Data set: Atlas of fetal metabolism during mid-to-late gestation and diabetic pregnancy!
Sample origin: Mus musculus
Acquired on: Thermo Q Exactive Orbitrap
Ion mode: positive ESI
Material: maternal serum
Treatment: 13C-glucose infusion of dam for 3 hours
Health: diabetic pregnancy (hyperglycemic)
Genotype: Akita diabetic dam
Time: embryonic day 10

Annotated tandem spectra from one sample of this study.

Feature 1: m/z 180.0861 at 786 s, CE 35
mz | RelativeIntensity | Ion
144.0653 | 34 | C6H10NO3+ (2 H2O lost)
118.0350 | 33 | 
116.0017 | 35 | 
100.0245 | 44 | 
97.0286 | 44 | C5H5O2+ (CH9NO3 lost)
85.0289 | 100 | C4H5O2+ (C2H9NO3 lost)
60.9165 | 31 | 
56.9657 | 34 | 
Interpretation: The ion is C6H14NO5+.
Chance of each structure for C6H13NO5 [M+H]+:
2-amino-6-(hydroxymethyl)oxane-3,4,5-triol, NC1OC(CO)C(O)C(O)C1O (22%)
something else (78%)

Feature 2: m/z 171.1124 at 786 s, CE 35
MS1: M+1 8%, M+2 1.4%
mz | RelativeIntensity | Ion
171.1124 | 100 | C8H15N2O2+ precursor
154.0861 | 8 | C8H12NO2+ (NH3 lost)
153.1016 | 3 | C8H13N2O+ (H2O lost)
142.0862 | 7 | C7H12NO2+ (CH3N lost)
126.0912 | 5 | C7H12NO+ (CH3NO lost)
125.1072 | 28 | C7H13N2+ (CH2O2 lost)
114.0911 | 5 | C6H12NO+ (C2H3NO lost)
108.0807 | 3 | C7H10N+ (CH5NO2 lost)
107.0863 | 1 | 
89.0712 | 21 | C3H9N2O+ (C5H6O lost)
83.0859 | 5 | C6H11+ (C2H4N2O2 lost)
75.8990 | 1 | 
72.0449 | 11 | C3H6NO+ (C5H9NO lost)
Interpretation: The ion is C8H15N2O2+.
Chance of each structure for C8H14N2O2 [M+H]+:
1,5-diazecane-2,6-dione, O=C1CCCCNC(=O)CCN1 (10%)
something else (90%)

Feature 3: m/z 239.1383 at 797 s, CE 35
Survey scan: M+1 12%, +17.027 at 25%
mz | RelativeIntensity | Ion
239.1386 | 36 | C12H19N2O3+ precursor
221.1285 | 11 | C12H17N2O2+ (H2O lost)
212.1279 | 19 | C11H18NO3+ (HCN lost)
193.1334 | 100 | C11H17N2O+ (CH2O2 lost)
176.1066 | 11 | C11H14NO+ (CH5NO2 lost)
166.1227 | 5 | C10H16NO+ (C2H3NO2 lost)
165.1384 | 14 | C10H17N2+ (C2H2O3 lost)
164.1069 | 7 | C10H14NO+ (C2H5NO2 lost)
148.1123 | 5 | C10H14N+ (C2H5NO3 lost)
56.0502 | 6 | C3H6N+ (C9H13NO3 lost)
Interpretation: The ion is C12H19N2O3+. Likely class: Carboxylic acids and derivatives.
Chance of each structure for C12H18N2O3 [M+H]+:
O=C(O)C1C2CNCC(C2)C2CCCC(=O)N21 (4%)
2-amino-6-(2-formyl-5-methylpyrrol-1-yl)hexanoic acid, Cc1ccc(C=O)n1CCCCC(N)C(=O)O (in silico) (4%)
O=C(O)C1CC2(CN1)CC1(CCCC1)NC2=O (3%)
something else (89%)

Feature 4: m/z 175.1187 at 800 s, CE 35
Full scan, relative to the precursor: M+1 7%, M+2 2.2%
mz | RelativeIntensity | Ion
175.1188 | 100 | C6H15N4O2+ precursor
158.0917 | 32 | C6H12N3O2+ (NH3 lost)
157.1080 | 4 | C6H13N4O+ (H2O lost)
130.0973 | 36 | C5H12N3O+ (CH3NO lost)
130.0319 | 42 | 
116.0707 | 76 | C5H10NO2+ (CH5N3 lost)
112.0871 | 7 | C5H10N3+ (CH5NO2 lost)
88.0219 | 35 | 
72.0813 | 4 | C4H10N+ (C2H5N3O2 lost)
70.0657 | 70 | C4H8N+ (C2H7N3O2 lost)
60.0563 | 37 | 
Interpretation: Putatively Arginine (C6H14N4O2, [M+H]+): N=C(N)NCCCC(N)C(=O)O. Class: Organic acids and derivatives > Carboxylic acids and derivatives.

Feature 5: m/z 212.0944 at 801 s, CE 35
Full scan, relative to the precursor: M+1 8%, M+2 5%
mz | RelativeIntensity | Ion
212.0946 | 100 | C7H18NO4S+ precursor
168.0685 | 3 | C5H14NO3S+ (C2H4O lost)
141.0213 | 1 | C3H9O4S+ (C4H9N lost)
123.0110 | 5 | C3H7O3S+ (C4H11NO lost)
90.0917 | 8 | C4H12NO+ (C3H6O3S lost)
72.0813 | 2 | C4H10N+ (C3H8O4S lost)
58.0660 | 1 | C3H8N+ (C4H10O4S lost)
Interpretation: The ion is C7H18NO4S+. Likely class: Organic sulfonic acids and derivatives.

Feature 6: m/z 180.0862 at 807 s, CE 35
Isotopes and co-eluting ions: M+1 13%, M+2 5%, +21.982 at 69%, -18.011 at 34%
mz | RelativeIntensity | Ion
169.8664 | 37 | 
127.0386 | 40 | C6H7O3+ (2 H2O + NH3 lost)
97.0284 | 33 | C5H5O2+ (CH9NO3 lost)
85.0290 | 100 | C4H5O2+ (C2H9NO3 lost)
61.0291 | 32 | C2H5O2+ (C4H9NO3 lost)
Interpretation: The ion is C6H14NO5+.

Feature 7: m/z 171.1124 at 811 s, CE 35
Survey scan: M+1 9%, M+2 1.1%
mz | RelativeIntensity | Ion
171.1125 | 100 | C8H15N2O2+ precursor
157.9682 | 1 | 
154.0857 | 8 | C8H12NO2+ (NH3 lost)
153.1019 | 2 | C8H13N2O+ (H2O lost)
142.0862 | 6 | C7H12NO2+ (CH3N lost)
126.0913 | 6 | C7H12NO+ (CH3NO lost)
125.1072 | 27 | C7H13N2+ (CH2O2 lost)
114.0913 | 4 | C6H12NO+ (C2H3NO lost)
108.0810 | 2 | C7H10N+ (CH5NO2 lost)
89.0713 | 16 | C3H9N2O+ (C5H6O lost)
83.0859 | 4 | C6H11+ (C2H4N2O2 lost)
72.0449 | 10 | C3H6NO+ (C5H9NO lost)
Interpretation: The ion is C8H15N2O2+.

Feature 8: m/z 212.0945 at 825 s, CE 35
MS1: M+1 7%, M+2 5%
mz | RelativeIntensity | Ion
212.0947 | 100 | C7H18NO4S+ precursor
168.0686 | 4 | C5H14NO3S+ (C2H4O lost)
123.0110 | 6 | C3H7O3S+ (C4H11NO lost)
90.0917 | 7 | C4H12NO+ (C3H6O3S lost)
72.0813 | 2 | C4H10N+ (C3H8O4S lost)
58.0660 | 1 | C3H8N+ (C4H10O4S lost)
Interpretation: The ion is C7H18NO4S+. Likely class: Organic sulfonic acids and derivatives.

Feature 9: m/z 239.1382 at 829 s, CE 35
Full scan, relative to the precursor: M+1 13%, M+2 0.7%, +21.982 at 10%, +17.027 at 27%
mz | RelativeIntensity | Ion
239.1385 | 30 | C12H19N2O3+ precursor
221.1289 | 12 | C12H17N2O2+ (H2O lost)
212.1278 | 24 | C11H18NO3+ (HCN lost)
194.1176 | 5 | C11H16NO2+ (CH3NO lost)
193.1332 | 100 | C11H17N2O+ (CH2O2 lost)
176.1066 | 11 | C11H14NO+ (CH5NO2 lost)
166.1235 | 8 | C10H16NO+ (C2H3NO2 lost)
165.1381 | 11 | C10H17N2+ (C2H2O3 lost)
164.1074 | 4 | C10H14NO+ (C2H5NO2 lost)
148.1126 | 6 | C10H14N+ (C2H5NO3 lost)
56.0504 | 4 | C3H6N+ (C9H13NO3 lost)
Interpretation: The ion is C12H19N2O3+. Likely class: Carboxylic acids and derivatives.
Chance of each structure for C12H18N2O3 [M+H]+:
O=C(O)C1C2CNCC(C2)C2CCCC(=O)N21 (4%)
2-amino-6-(2-formyl-5-methylpyrrol-1-yl)hexanoic acid, Cc1ccc(C=O)n1CCCCC(N)C(=O)O (in silico) (4%)
O=C(O)C1CC2(CN1)CC1(CCCC1)NC2=O (3%)
something else (89%)

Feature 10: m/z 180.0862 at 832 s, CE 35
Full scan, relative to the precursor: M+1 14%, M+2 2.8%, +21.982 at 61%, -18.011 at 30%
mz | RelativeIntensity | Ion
174.9847 | 45 | 
129.0646 | 22 | 
127.0390 | 33 | C6H7O3+ (2 H2O + NH3 lost)
97.0290 | 32 | C5H5O2+ (CH9NO3 lost)
85.0288 | 100 | C4H5O2+ (C2H9NO3 lost)
81.9710 | 19 | 
72.9156 | 21 | 
Interpretation: The ion is C6H14NO5+.

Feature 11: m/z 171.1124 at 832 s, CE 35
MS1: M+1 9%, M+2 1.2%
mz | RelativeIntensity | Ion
171.1123 | 100 | C8H15N2O2+ precursor
154.0861 | 6 | C8H12NO2+ (NH3 lost)
153.1013 | 2 | C8H13N2O+ (H2O lost)
142.0861 | 6 | C7H12NO2+ (CH3N lost)
126.0913 | 5 | C7H12NO+ (CH3NO lost)
125.1072 | 34 | C7H13N2+ (CH2O2 lost)
114.0913 | 4 | C6H12NO+ (C2H3NO lost)
108.0808 | 1 | C7H10N+ (CH5NO2 lost)
89.0713 | 16 | C3H9N2O+ (C5H6O lost)
83.0859 | 4 | C6H11+ (C2H4N2O2 lost)
72.0449 | 11 | C3H6NO+ (C5H9NO lost)
Interpretation: The ion is C8H15N2O2+.
Chance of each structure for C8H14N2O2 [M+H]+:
1,5-diazecane-2,6-dione, O=C1CCCCNC(=O)CCN1 (10%)
something else (90%)

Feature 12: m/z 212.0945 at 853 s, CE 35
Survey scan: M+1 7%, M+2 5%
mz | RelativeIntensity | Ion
212.0947 | 100 | C7H18NO4S+ precursor
168.0686 | 3 | C5H14NO3S+ (C2H4O lost)
141.0217 | 1 | C3H9O4S+ (C4H9N lost)
123.0111 | 6 | C3H7O3S+ (C4H11NO lost)
90.0917 | 7 | C4H12NO+ (C3H6O3S lost)
72.0814 | 2 | C4H10N+ (C3H8O4S lost)
58.0661 | 1 | C3H8N+ (C4H10O4S lost)
Interpretation: The ion is C7H18NO4S+. Likely class: Organic sulfonic acids and derivatives.
